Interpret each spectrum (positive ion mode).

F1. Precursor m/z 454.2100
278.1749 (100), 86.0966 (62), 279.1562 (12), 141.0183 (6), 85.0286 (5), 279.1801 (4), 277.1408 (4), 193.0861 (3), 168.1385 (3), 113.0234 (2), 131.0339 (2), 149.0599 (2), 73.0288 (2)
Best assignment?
Likely formula C22H31NO9 ([M+H]+, ion C22H32NO9+). Likely class: Organooxygen compounds. Retention 3.0 min.
Chance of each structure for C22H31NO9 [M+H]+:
- O=C(O)C1OC(Oc2cc(CCCCC(=O)N3CCCCC3)ccc2O)C(O)C(O)C1O (in silico) 0.12
- O=C(O)C1OC(Oc2ccc(CCCCC(=O)N3CCCCC3)cc2O)C(O)C(O)C1O (in silico) 0.10
- something else 0.78
Fragment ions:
- m/z 85.0286 C4H5O2+
- m/z 86.0966 C5H12N+
- m/z 141.0183 C6H5O4+
- m/z 278.1749 C16H24NO3+

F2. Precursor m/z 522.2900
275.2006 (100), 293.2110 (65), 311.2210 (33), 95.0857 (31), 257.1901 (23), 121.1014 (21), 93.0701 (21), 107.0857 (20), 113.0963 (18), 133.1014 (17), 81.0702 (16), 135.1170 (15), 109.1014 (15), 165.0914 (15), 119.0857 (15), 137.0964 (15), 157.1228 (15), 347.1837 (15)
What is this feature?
Likely formula C24H40O11 ([M+NH4]+, ion C24H44NO11+). Likely class: Fatty Acyls. Retention 3.4 min.
Fragment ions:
- m/z 81.0702 C6H9+
- m/z 93.0701 C7H9+
- m/z 95.0857 C7H11+
- m/z 107.0857 C8H11+
- m/z 109.1014 C8H13+
- m/z 113.0963 C7H13O+
- m/z 119.0857 C9H11+
- m/z 121.1014 C9H13+
- m/z 133.1014 C10H13+
- m/z 135.1170 C10H15+
- m/z 137.0964 C9H13O+
- m/z 157.1228 C9H17O2+
- m/z 165.0914 C10H13O2+
- m/z 257.1901 C18H25O+
- m/z 275.2006 C18H27O2+
- m/z 293.2110 C18H29O3+
- m/z 311.2210 C18H31O4+

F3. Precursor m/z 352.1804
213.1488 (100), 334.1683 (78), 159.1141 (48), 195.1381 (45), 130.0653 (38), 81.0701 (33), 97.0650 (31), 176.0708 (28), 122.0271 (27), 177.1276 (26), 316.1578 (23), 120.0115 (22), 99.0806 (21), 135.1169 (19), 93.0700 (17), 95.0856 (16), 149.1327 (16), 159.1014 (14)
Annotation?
Likely formula C15H29NO6S ([M+H]+, ion C15H30NO6S+). Likely class: Carboxylic acids and derivatives. Retention 2.2 min.
Fragment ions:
- m/z 81.0701 C6H9+
- m/z 93.0700 C7H9+
- m/z 95.0856 C7H11+
- m/z 97.0650 C6H9O+
- m/z 99.0806 C6H11O+
- m/z 120.0115 C3H6NO2S+
- m/z 122.0271 C3H8NO2S+
- m/z 130.0653 C9H8N+
- m/z 135.1169 C10H15+
- m/z 149.1327 C11H17+
- m/z 159.1014 C8H15O3+
- m/z 176.0708 C10H10NO2+
- m/z 177.1276 C12H17O+
- m/z 195.1381 C12H19O2+
- m/z 213.1488 C12H21O3+
- m/z 316.1578 C15H26NO4S+ (2 H2O lost)
- m/z 334.1683 C15H28NO5S+ (H2O lost)

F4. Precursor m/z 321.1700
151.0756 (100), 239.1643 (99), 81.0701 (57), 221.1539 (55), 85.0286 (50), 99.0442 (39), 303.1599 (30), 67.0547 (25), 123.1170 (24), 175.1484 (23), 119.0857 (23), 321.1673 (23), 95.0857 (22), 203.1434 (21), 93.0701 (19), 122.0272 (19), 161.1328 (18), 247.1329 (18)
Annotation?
Precursor ion composition C18H25O5+; no structure assigned. Retention 3.2 min.
Fragment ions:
- m/z 67.0547 C5H7+
- m/z 81.0701 C6H9+
- m/z 85.0286 C4H5O2+
- m/z 93.0701 C7H9+
- m/z 95.0857 C7H11+
- m/z 99.0442 C5H7O2+
- m/z 119.0857 C9H11+
- m/z 123.1170 C9H15+
- m/z 151.0756 C9H11O2+
- m/z 161.1328 C12H17+
- m/z 175.1484 C13H19+
- m/z 203.1434 C14H19O+
- m/z 221.1539 C14H21O2+
- m/z 239.1643 C14H23O3+ (C4H2O2 lost)
- m/z 247.1329 C15H19O3+ (C3H6O2 lost)
- m/z 303.1599 C18H23O4+ (H2O lost)
- m/z 321.1673 precursor

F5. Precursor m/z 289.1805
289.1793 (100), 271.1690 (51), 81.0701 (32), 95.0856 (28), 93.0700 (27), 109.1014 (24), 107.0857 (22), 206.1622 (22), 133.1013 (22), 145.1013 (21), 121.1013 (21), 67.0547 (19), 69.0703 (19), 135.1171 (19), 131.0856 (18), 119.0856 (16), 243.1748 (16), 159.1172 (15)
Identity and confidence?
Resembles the [M+H-2H2O]+ spectrum of FA 18:2;O3 (m/z 293.2111); the precursor differs by -H4. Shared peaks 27, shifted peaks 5. Ion formula C18H25O3+. Treat the relationship as a lead only. Retention 4.0 min.
Fragment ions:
- m/z 67.0547 C5H7+
- m/z 69.0703 C5H9+
- m/z 81.0701 C6H9+
- m/z 93.0700 C7H9+
- m/z 95.0856 C7H11+
- m/z 107.0857 C8H11+
- m/z 109.1014 C8H13+
- m/z 119.0856 C9H11+
- m/z 121.1013 C9H13+
- m/z 131.0856 C10H11+
- m/z 133.1013 C10H13+
- m/z 135.1171 C10H15+
- m/z 145.1013 C11H13+
- m/z 159.1172 C12H15+
- m/z 243.1748 C17H23O+ (CH2O2 lost)
- m/z 271.1690 C18H23O2+ (H2O lost)
- m/z 289.1793 precursor

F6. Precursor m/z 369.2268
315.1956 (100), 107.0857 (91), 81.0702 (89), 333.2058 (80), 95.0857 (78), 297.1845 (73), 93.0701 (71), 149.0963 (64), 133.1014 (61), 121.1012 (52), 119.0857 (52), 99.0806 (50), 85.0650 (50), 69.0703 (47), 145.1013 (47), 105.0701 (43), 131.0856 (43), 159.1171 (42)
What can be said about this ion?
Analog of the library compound (CC1CCC2(CO)C(C(=O)O)=CCCC2C1(C)CCC(CO)CCO); mass difference +13.9793, +O -H2. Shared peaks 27, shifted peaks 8. That gives C20H32O6 ([M+H]+). Likely change: CH2 oxidized to a carbonyl. The scaffold is a hypothesis. Retention 3.9 min.
Fragment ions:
- m/z 69.0703 C5H9+
- m/z 81.0702 C6H9+
- m/z 85.0650 C5H9O+
- m/z 93.0701 C7H9+
- m/z 95.0857 C7H11+
- m/z 105.0701 C8H9+
- m/z 107.0857 C8H11+
- m/z 119.0857 C9H11+
- m/z 121.1012 C9H13+
- m/z 131.0856 C10H11+
- m/z 133.1014 C10H13+
- m/z 145.1013 C11H13+
- m/z 149.0963 C10H13O+
- m/z 159.1171 C12H15+
- m/z 297.1845 C20H25O2+ (H8O4 lost)
- m/z 315.1956 C20H27O3+ (3 H2O lost)
- m/z 333.2058 C20H29O4+ (2 H2O lost)

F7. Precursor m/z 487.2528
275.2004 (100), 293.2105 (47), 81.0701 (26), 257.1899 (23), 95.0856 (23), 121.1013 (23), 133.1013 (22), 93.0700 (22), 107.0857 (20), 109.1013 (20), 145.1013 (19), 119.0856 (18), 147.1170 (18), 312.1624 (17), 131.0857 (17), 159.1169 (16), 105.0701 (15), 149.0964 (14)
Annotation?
The ion is C24H39O10+. Retention 3.2 min.
Fragment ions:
- m/z 81.0701 C6H9+
- m/z 93.0700 C7H9+
- m/z 95.0856 C7H11+
- m/z 105.0701 C8H9+
- m/z 107.0857 C8H11+
- m/z 109.1013 C8H13+
- m/z 119.0856 C9H11+
- m/z 121.1013 C9H13+
- m/z 131.0857 C10H11+
- m/z 133.1013 C10H13+
- m/z 145.1013 C11H13+
- m/z 147.1170 C11H15+
- m/z 149.0964 C10H13O+
- m/z 159.1169 C12H15+
- m/z 257.1899 C18H25O+
- m/z 275.2004 C18H27O2+
- m/z 293.2105 C18H29O3+

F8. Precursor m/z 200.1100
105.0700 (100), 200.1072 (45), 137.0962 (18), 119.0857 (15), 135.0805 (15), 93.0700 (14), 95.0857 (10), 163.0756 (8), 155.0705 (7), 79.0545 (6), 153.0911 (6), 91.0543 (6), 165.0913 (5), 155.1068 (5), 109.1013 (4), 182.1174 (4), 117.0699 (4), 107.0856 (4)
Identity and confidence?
The ion is C13H14NO+. Retention 2.0 min.
Fragment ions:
- m/z 79.0545 C6H7+
- m/z 91.0543 C7H7+
- m/z 93.0700 C7H9+
- m/z 95.0857 C7H11+
- m/z 105.0700 C8H9+ (C5H5NO lost)
- m/z 119.0857 C9H11+ (C4H3NO lost)
- m/z 135.0805 C9H11O+ (C4H3N lost)
- m/z 200.1072 precursor

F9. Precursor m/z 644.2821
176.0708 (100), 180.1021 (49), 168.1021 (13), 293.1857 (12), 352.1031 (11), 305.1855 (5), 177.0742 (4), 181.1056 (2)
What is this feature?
No confident match or formula. Retention 3.2 min.

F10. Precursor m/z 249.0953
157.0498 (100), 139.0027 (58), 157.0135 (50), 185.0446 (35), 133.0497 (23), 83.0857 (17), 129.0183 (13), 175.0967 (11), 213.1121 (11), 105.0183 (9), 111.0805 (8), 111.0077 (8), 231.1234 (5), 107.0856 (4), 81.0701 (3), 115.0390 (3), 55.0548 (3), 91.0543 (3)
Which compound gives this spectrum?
Likely formula C10H16O7 ([M+H]+, ion C10H17O7+). Likely class: Carboxylic acids and derivatives. Retention 2.2 min.
Chance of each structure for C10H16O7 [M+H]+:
- 5-ethoxy-3-ethoxycarbonyl-3-hydroxy-5-oxopentanoic acid, CCOC(=O)CC(O)(CC(=O)O)C(=O)OCC 0.30
- CCOC(=O)CC(O)(CC(=O)OCC)C(=O)O 0.29
- 2-ethoxy-2-(2-ethoxy-2-oxoethyl)butanedioic acid, CCOC(=O)CC(CC(=O)O)(OCC)C(=O)O 0.05
- something else 0.36
Fragment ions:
- m/z 83.0857 C6H11+
- m/z 105.0183 C3H5O4+
- m/z 111.0077 C5H3O3+
- m/z 111.0805 C7H11O+
- m/z 129.0183 C5H5O4+
- m/z 133.0497 C5H9O4+
- m/z 157.0498 C7H9O4+ (C3H8O3 lost)
- m/z 175.0967 C8H15O4+ (C2H2O3 lost)
- m/z 185.0446 C8H9O5+ (C2H8O2 lost)

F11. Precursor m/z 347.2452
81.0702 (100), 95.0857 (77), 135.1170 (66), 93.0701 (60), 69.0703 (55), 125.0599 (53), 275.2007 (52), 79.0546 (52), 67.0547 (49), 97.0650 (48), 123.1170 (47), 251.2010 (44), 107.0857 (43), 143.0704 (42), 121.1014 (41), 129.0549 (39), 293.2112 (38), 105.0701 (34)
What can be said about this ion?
Likely formula C18H34O6 ([M+H]+, ion C18H35O6+). Retention 3.4 min.
Fragment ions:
- m/z 67.0547 C5H7+
- m/z 69.0703 C5H9+
- m/z 79.0546 C6H7+
- m/z 81.0702 C6H9+
- m/z 93.0701 C7H9+
- m/z 95.0857 C7H11+
- m/z 97.0650 C6H9O+
- m/z 105.0701 C8H9+
- m/z 107.0857 C8H11+
- m/z 121.1014 C9H13+
- m/z 123.1170 C9H15+
- m/z 125.0599 C7H9O2+
- m/z 129.0549 C6H9O3+
- m/z 135.1170 C10H15+
- m/z 143.0704 C7H11O3+
- m/z 251.2010 C16H27O2+ (C2H8O4 lost)
- m/z 275.2007 C18H27O2+ (H8O4 lost)
- m/z 293.2112 C18H29O3+ (3 H2O lost)

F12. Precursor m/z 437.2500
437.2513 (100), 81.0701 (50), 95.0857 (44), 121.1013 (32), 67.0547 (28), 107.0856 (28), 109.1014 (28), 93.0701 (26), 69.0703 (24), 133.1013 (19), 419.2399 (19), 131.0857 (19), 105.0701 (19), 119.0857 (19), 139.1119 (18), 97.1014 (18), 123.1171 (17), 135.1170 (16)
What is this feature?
The ion is C24H37O7+. Retention 4.1 min.
Fragment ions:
- m/z 67.0547 C5H7+
- m/z 69.0703 C5H9+
- m/z 81.0701 C6H9+
- m/z 93.0701 C7H9+
- m/z 95.0857 C7H11+
- m/z 97.1014 C7H13+
- m/z 105.0701 C8H9+
- m/z 107.0856 C8H11+
- m/z 109.1014 C8H13+
- m/z 119.0857 C9H11+
- m/z 121.1013 C9H13+
- m/z 123.1171 C9H15+
- m/z 131.0857 C10H11+
- m/z 133.1013 C10H13+
- m/z 135.1170 C10H15+
- m/z 139.1119 C9H15O+
- m/z 437.2513 precursor

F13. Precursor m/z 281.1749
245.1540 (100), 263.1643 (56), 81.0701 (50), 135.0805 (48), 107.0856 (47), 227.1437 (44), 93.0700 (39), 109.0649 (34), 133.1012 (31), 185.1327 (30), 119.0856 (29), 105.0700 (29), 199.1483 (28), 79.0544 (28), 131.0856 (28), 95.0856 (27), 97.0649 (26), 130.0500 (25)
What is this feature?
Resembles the [M+H-H2O]+ spectrum of FA 18:2;O3 (m/z 311.2217); the precursor differs by -C2H6. (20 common, 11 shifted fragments) That gives C16H25O4+. The formula is firmer than the structure. Retention 2.5 min.
Fragment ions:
- m/z 79.0544 C6H7+
- m/z 81.0701 C6H9+
- m/z 93.0700 C7H9+
- m/z 95.0856 C7H11+
- m/z 97.0649 C6H9O+
- m/z 105.0700 C8H9+
- m/z 107.0856 C8H11+
- m/z 109.0649 C7H9O+
- m/z 119.0856 C9H11+
- m/z 131.0856 C10H11+
- m/z 133.1012 C10H13+
- m/z 135.0805 C9H11O+
- m/z 199.1483 C15H19+ (CH6O4 lost)
- m/z 227.1437 C16H19O+ (3 H2O lost)
- m/z 245.1540 C16H21O2+ (2 H2O lost)
- m/z 263.1643 C16H23O3+ (H2O lost)

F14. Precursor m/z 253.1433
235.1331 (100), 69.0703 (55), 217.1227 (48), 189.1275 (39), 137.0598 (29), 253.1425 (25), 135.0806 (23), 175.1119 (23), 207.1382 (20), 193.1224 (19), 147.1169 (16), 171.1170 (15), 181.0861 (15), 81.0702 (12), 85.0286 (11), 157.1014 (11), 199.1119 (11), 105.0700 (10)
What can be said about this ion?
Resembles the [M+H]+ spectrum of 14-Hydroxy-Parthenolide (C=C1C(=O)OC2C1CCC(CO)=CCCC1(C)OC21, m/z 265.1434); the precursor differs by -C. 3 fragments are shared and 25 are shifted. Formula C14H20O4, [M+H]+. The formula is firmer than the structure. Retention 2.8 min.
Fragment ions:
- m/z 69.0703 C5H9+
- m/z 81.0702 C6H9+
- m/z 105.0700 C8H9+
- m/z 135.0806 C9H11O+
- m/z 137.0598 C8H9O2+
- m/z 147.1169 C11H15+
- m/z 157.1014 C12H13+ (C2H8O4 lost)
- m/z 171.1170 C13H15+ (CH6O4 lost)
- m/z 175.1119 C12H15O+ (C2H6O3 lost)
- m/z 189.1275 C13H17O+ (CH2O2 + H2O lost)
- m/z 193.1224 C12H17O2+ (C2H4O2 lost)
- m/z 199.1119 C14H15O+ (3 H2O lost)
- m/z 207.1382 C13H19O2+ (CH2O2 lost)
- m/z 217.1227 C14H17O2+ (2 H2O lost)
- m/z 235.1331 C14H19O3+ (H2O lost)
- m/z 253.1425 precursor

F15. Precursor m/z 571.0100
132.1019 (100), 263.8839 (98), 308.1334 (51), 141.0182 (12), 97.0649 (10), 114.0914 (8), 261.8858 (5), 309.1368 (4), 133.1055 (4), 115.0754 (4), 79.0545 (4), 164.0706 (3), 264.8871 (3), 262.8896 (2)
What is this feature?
No confident match or formula. Retention 2.3 min.

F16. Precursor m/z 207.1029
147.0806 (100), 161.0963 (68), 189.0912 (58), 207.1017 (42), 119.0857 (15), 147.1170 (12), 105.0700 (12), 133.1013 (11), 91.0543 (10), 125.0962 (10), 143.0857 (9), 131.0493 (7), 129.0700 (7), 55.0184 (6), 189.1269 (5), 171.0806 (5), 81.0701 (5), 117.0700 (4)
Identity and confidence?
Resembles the [M+H]+ spectrum of Terrecyclic Acid (C=C1C(=O)CC2C3CCC(C(=O)O)C12CC3(C)C, m/z 249.1485); the precursor differs by -C3H6. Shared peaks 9, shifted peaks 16. Ion C12H15O3+, neutral C12H14O3. The formula is firmer than the structure. Retention 3.2 min.
Fragment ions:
- m/z 91.0543 C7H7+
- m/z 105.0700 C8H9+
- m/z 117.0700 C9H9+ (C3H6O3 lost)
- m/z 119.0857 C9H11+ (C3H4O3 lost)
- m/z 129.0700 C10H9+ (C2H6O3 lost)
- m/z 131.0493 C9H7O+ (C3H8O2 lost)
- m/z 133.1013 C10H13+ (C2H2O3 lost)
- m/z 143.0857 C11H11+ (CH2O2 + H2O lost)
- m/z 147.0806 C10H11O+ (C2H4O2 lost)
- m/z 161.0963 C11H13O+ (CH2O2 lost)
- m/z 171.0806 C12H11O+ (2 H2O lost)
- m/z 189.0912 C12H13O2+ (H2O lost)
- m/z 207.1017 precursor

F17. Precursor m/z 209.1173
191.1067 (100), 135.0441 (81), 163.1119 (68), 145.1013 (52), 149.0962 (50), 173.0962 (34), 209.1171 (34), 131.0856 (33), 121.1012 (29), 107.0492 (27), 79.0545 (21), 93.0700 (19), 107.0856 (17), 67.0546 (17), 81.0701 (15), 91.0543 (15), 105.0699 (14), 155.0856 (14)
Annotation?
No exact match. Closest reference: 8-[3-oxo-2-[(E)-pent-2-enyl]cyclopenten-1-yl]octanoic acid, CCC=CCC1=C(CCCCCCCC(=O)O)CCC1=O ([M+H]+ 293.2111), shifted by -84.0939 (-C6H12). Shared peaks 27, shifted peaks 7. Formula C12H16O3, [M+H]+. The scaffold is a hypothesis. Retention 2.5 min.
Fragment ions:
- m/z 79.0545 C6H7+
- m/z 81.0701 C6H9+
- m/z 91.0543 C7H7+
- m/z 93.0700 C7H9+
- m/z 105.0699 C8H9+
- m/z 107.0492 C7H7O+
- m/z 107.0856 C8H11+
- m/z 121.1012 C9H13+ (C3H4O3 lost)
- m/z 131.0856 C10H11+ (C2H6O3 lost)
- m/z 135.0441 C8H7O2+ (C4H10O lost)
- m/z 145.1013 C11H13+ (CH2O2 + H2O lost)
- m/z 149.0962 C10H13O+ (C2H4O2 lost)
- m/z 155.0856 C12H11+ (3 H2O lost)
- m/z 163.1119 C11H15O+ (CH2O2 lost)
- m/z 173.0962 C12H13O+ (2 H2O lost)
- m/z 191.1067 C12H15O2+ (H2O lost)
- m/z 209.1171 precursor

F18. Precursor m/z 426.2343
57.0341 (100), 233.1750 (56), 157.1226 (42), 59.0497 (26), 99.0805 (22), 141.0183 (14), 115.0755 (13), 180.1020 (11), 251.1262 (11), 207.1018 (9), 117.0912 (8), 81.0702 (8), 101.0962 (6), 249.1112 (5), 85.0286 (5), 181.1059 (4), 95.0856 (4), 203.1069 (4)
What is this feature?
Likely formula C18H32O10 ([M+NH4]+, ion C18H36NO10+). Retention 2.7 min.
Fragment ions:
- m/z 57.0341 C3H5O+
- m/z 59.0497 C3H7O+
- m/z 81.0702 C6H9+
- m/z 85.0286 C4H5O2+
- m/z 95.0856 C7H11+
- m/z 99.0805 C6H11O+
- m/z 101.0962 C6H13O+
- m/z 115.0755 C6H11O2+
- m/z 117.0912 C6H13O2+
- m/z 141.0183 C6H5O4+
- m/z 157.1226 C9H17O2+
- m/z 180.1020 C10H14NO2+
- m/z 207.1018 C12H15O3+
- m/z 233.1750 C12H25O4+

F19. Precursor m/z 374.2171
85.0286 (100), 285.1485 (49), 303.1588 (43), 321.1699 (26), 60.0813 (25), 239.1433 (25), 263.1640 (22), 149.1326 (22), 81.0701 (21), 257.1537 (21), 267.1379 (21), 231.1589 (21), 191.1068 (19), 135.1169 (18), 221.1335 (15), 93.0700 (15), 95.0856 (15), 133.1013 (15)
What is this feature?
The ion is C18H32NO7+. Retention 3.2 min.
Fragment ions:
- m/z 81.0701 C6H9+
- m/z 85.0286 C4H5O2+
- m/z 93.0700 C7H9+
- m/z 95.0856 C7H11+
- m/z 133.1013 C10H13+
- m/z 135.1169 C10H15+
- m/z 149.1326 C11H17+
- m/z 191.1068 C12H15O2+
- m/z 231.1589 C12H23O4+
- m/z 239.1433 C17H19O+
- m/z 257.1537 C17H21O2+
- m/z 263.1640 C16H23O3+
- m/z 285.1485 C18H21O3+ (H11NO4 lost)
- m/z 303.1588 C18H23O4+ (H9NO3 lost)
- m/z 321.1699 C18H25O5+ (2 H2O + NH3 lost)

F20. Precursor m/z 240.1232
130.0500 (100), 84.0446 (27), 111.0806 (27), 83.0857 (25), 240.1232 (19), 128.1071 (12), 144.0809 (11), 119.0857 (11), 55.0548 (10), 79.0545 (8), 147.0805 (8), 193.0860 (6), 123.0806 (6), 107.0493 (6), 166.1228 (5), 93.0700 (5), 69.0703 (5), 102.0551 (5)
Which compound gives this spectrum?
Level 3: related to the [M+H]+ ion of a known compound, CCCCC=CC(=O)NC(CCC(N)=O)C(=O)O, with -H3N (-17.0265 Da). 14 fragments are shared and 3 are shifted. That gives C12H18NO4+. The scaffold is a hypothesis. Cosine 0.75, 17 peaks. Retention 2.2 min.
Fragment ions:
- m/z 55.0548 C4H7+
- m/z 69.0703 C5H9+
- m/z 83.0857 C6H11+
- m/z 84.0446 C4H6NO+
- m/z 102.0551 C4H8NO2+
- m/z 111.0806 C7H11O+
- m/z 128.1071 C7H14NO+
- m/z 130.0500 C5H8NO3+
- m/z 147.0805 C10H11O+ (C2H7NO3 lost)
- m/z 166.1228 C10H16NO+ (C2H2O3 lost)
- m/z 240.1232 precursor

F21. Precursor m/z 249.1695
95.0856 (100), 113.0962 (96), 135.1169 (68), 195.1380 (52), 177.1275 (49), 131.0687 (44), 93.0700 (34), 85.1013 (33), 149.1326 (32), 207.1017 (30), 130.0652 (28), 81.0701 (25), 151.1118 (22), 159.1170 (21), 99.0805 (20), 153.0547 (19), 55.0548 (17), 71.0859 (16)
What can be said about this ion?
Likely formula C12H24O5 ([M+H]+, ion C12H25O5+). Retention 2.7 min.
Fragment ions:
- m/z 55.0548 C4H7+
- m/z 71.0859 C5H11+
- m/z 81.0701 C6H9+
- m/z 85.1013 C6H13+
- m/z 93.0700 C7H9+
- m/z 95.0856 C7H11+
- m/z 99.0805 C6H11O+
- m/z 113.0962 C7H13O+
- m/z 135.1169 C10H15+
- m/z 149.1326 C11H17+
- m/z 151.1118 C10H15O+ (C2H10O4 lost)
- m/z 159.1170 C12H15+ (H10O5 lost)
- m/z 177.1275 C12H17O+ (H8O4 lost)
- m/z 195.1380 C12H19O2+ (3 H2O lost)

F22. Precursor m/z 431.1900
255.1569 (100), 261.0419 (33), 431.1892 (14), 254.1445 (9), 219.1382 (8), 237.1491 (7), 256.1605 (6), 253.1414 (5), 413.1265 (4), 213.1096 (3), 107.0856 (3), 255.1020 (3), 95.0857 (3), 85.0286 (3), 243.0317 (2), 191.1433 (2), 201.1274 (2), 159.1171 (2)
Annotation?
Likely formula C18H32O10 ([M+Na]+, ion C18H32NaO10+). Another ion of the same compound would help confirm this. Retention 2.7 min.
Fragment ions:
- m/z 219.1382 C14H19O2+
- m/z 237.1491 C14H21O3+
- m/z 253.1414 C12H22NaO4+
- m/z 255.1569 C12H24NaO4+
- m/z 431.1892 precursor

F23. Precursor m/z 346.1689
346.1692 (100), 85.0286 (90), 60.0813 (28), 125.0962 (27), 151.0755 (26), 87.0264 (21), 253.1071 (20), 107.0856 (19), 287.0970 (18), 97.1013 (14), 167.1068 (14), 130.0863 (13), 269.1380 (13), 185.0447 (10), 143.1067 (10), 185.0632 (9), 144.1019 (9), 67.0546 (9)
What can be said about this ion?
The ion is C16H28NO5S+. Another ion of the same compound would help confirm this. Retention 2.0 min.
Fragment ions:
- m/z 60.0813 C3H10N+
- m/z 67.0546 C5H7+
- m/z 85.0286 C4H5O2+
- m/z 87.0264 C4H7S+
- m/z 97.1013 C7H13+
- m/z 107.0856 C8H11+
- m/z 125.0962 C8H13O+
- m/z 130.0863 C6H12NO2+
- m/z 143.1067 C8H15O2+
- m/z 144.1019 C7H14NO2+
- m/z 151.0755 C9H11O2+
- m/z 167.1068 C10H15O2+
- m/z 185.0447 C8H9O5+
- m/z 185.0632 C9H13O2S+
- m/z 253.1071 C13H17O5+ (C3H11NS lost)
- m/z 269.1380 C14H21O5+ (C2H7NS lost)
- m/z 346.1692 precursor

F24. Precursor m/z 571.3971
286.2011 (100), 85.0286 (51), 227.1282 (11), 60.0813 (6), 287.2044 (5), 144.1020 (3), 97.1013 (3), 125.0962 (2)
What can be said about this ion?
The ion is C30H55N2O8+. Likely class: Fatty Acyls. Retention 2.9 min.
Fragment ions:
- m/z 60.0813 C3H10N+
- m/z 85.0286 C4H5O2+
- m/z 227.1282 C12H19O4+
- m/z 286.2011 C15H28NO4+

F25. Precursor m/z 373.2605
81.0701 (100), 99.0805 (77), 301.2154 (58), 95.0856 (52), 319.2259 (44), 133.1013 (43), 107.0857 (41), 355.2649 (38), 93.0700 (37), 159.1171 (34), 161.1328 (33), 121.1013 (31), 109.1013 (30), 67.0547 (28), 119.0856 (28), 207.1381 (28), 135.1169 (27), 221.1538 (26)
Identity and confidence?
Likely formula C20H36O6 ([M+H]+, ion C20H37O6+). Retention 3.9 min.
Fragment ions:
- m/z 67.0547 C5H7+
- m/z 81.0701 C6H9+
- m/z 93.0700 C7H9+
- m/z 95.0856 C7H11+
- m/z 99.0805 C6H11O+
- m/z 107.0857 C8H11+
- m/z 109.1013 C8H13+
- m/z 119.0856 C9H11+
- m/z 121.1013 C9H13+
- m/z 133.1013 C10H13+
- m/z 135.1169 C10H15+
- m/z 159.1171 C12H15+
- m/z 161.1328 C12H17+
- m/z 301.2154 C20H29O2+ (H8O4 lost)
- m/z 319.2259 C20H31O3+ (3 H2O lost)

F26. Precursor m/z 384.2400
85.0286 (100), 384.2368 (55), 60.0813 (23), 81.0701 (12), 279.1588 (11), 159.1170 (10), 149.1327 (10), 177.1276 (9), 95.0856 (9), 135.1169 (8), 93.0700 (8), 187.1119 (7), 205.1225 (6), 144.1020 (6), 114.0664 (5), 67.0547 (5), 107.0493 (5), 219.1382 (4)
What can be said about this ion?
Lipid: CAR 13:3;O2 (C20H33NO6, [M+H]+). Retention 3.3 min.
Fragment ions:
- m/z 60.0813 C3H10N+
- m/z 67.0547 C5H7+
- m/z 81.0701 C6H9+
- m/z 85.0286 C4H5O2+
- m/z 93.0700 C7H9+
- m/z 95.0856 C7H11+
- m/z 107.0493 C7H7O+
- m/z 135.1169 C10H15+
- m/z 144.1020 C7H14NO2+
- m/z 149.1327 C11H17+
- m/z 159.1170 C12H15+
- m/z 177.1276 C12H17O+
- m/z 187.1119 C13H15O+
- m/z 205.1225 C13H17O2+
- m/z 219.1382 C14H19O2+
- m/z 279.1588 C16H23O4+
- m/z 384.2368 precursor

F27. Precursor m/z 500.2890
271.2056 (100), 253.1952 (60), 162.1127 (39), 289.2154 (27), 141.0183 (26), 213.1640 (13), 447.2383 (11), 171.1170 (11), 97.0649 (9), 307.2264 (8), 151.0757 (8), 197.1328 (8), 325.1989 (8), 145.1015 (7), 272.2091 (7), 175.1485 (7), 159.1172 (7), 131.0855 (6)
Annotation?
The ion is C25H42NO9+. Likely class: Steroids and steroid derivatives. Retention 3.3 min.
Fragment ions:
- m/z 97.0649 C6H9O+
- m/z 131.0855 C10H11+
- m/z 141.0183 C6H5O4+
- m/z 145.1015 C11H13+
- m/z 151.0757 C9H11O2+
- m/z 159.1172 C12H15+
- m/z 162.1127 C7H16NO3+
- m/z 171.1170 C13H15+
- m/z 175.1485 C13H19+
- m/z 197.1328 C15H17+
- m/z 213.1640 C16H21+
- m/z 253.1952 C19H25+
- m/z 271.2056 C19H27O+
- m/z 289.2154 C19H29O2+
- m/z 307.2264 C19H31O3+
- m/z 447.2383 C25H35O7+ (2 H2O + NH3 lost)

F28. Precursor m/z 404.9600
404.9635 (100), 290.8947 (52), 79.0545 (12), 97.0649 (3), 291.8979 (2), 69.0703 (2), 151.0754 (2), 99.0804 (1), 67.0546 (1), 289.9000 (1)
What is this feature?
Not annotated. Retention 2.4 min.

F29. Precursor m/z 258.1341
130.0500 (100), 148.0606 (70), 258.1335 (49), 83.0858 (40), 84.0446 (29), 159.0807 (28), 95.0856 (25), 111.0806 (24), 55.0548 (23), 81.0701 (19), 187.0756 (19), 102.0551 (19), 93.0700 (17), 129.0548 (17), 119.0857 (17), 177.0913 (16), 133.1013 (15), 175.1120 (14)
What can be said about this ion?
Likely formula C12H19NO5 ([M+H]+, ion C12H20NO5+). Likely class: Carboxylic acids and derivatives. Retention 2.6 min.
Chance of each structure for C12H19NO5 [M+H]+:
- 2-[[(E)-hept-2-enoyl]amino]pentanedioic acid, CCCCC=CC(=O)NC(CCC(=O)O)C(=O)O 0.41
- 2-(cyclohexanecarbonylamino)pentanedioic acid, O=C(O)CCC(NC(=O)C1CCCCC1)C(=O)O 0.05
- something else 0.54
Fragment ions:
- m/z 55.0548 C4H7+
- m/z 81.0701 C6H9+
- m/z 83.0858 C6H11+
- m/z 84.0446 C4H6NO+
- m/z 93.0700 C7H9+
- m/z 95.0856 C7H11+
- m/z 102.0551 C4H8NO2+
- m/z 111.0806 C7H11O+
- m/z 119.0857 C9H11+
- m/z 129.0548 C6H9O3+
- m/z 130.0500 C5H8NO3+
- m/z 133.1013 C10H13+
- m/z 148.0606 C5H10NO4+
- m/z 159.0807 C11H11O+ (CH9NO4 lost)
- m/z 177.0913 C11H13O2+ (CH7NO3 lost)
- m/z 187.0756 C12H11O2+ (H9NO3 lost)
- m/z 258.1335 precursor

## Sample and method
Organism: Homo sapiens
Instrument: Q Exactive
Run details: clinical group: healthy; extract: methanol; method: C18 positive ESI, Q Exactive; material: urine
Study: Amerindians UrbanizationGradient
Accession: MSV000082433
